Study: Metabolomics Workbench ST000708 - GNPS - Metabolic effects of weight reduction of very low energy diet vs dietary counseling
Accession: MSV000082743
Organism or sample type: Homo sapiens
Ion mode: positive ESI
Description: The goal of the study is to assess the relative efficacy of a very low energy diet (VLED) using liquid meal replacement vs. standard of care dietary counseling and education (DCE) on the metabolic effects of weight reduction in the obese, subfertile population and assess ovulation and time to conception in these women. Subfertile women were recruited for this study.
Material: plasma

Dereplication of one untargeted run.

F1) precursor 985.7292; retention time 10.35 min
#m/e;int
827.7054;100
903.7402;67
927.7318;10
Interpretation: Unassigned.

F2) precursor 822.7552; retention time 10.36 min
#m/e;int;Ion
549.4858;100;C35H65O4+
523.4703;86;C33H63O4+
577.5172;82;C37H69O4+
822.7530;67;precursor
551.5030;46;C35H67O4+
521.4557;21;C33H61O4+
605.5497;15;C39H73O4+
805.7280;7;C51H97O6+ (loss of NH3)
Interpretation: [M+NH4]+ of TG 48:1, C51H96O6 (rule-based lipid annotation). Sum composition; the individual chains are not resolved.

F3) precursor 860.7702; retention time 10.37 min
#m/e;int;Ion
860.7698;100;precursor
563.5024;20;C36H67O4+
561.4878;17;C36H65O4+
587.5033;15;C38H67O4+
575.5056;13;C37H67O4+
601.5190;11;C39H69O4+
603.5327;7;C39H71O4+
573.4879;5;C37H65O4+
843.7406;5;C54H99O6+ (loss of NH3)
589.5163;5;C38H69O4+
565.5180;4;C36H69O4+
577.5203;3;C37H69O4+
547.4732;2;C35H63O4+
825.7339;1;C54H97O5+ (loss of H2O + NH3)
549.4876;1;C35H65O4+
559.4673;1;
615.5303;1;C40H71O4+
523.4691;1;C33H63O4+
537.4866;1;C34H65O4+
Interpretation: [M+NH4]+ of TG 51:3, C54H98O6 (rule-based lipid annotation).

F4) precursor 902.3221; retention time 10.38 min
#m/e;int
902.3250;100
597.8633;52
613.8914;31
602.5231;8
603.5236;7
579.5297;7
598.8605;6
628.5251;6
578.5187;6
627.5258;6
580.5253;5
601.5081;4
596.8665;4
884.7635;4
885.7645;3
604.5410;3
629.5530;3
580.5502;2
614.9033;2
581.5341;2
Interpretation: Unassigned.

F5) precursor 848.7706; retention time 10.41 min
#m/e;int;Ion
575.5005;100;C37H67O4+
549.4851;78;C35H65O4+
848.7679;69;precursor
551.5007;68;C35H67O4+
577.5152;55;C37H69O4+
603.5322;41;C39H71O4+
547.4706;19;C35H63O4+
831.7426;13;C53H99O6+ (loss of NH3)
263.2361;5;C18H31O+
313.2733;5;C19H37O3+
846.0659;5;
239.2363;4;C16H31O+
Interpretation: Lipid: TG 50:2 (C53H98O6, [M+NH4]+).
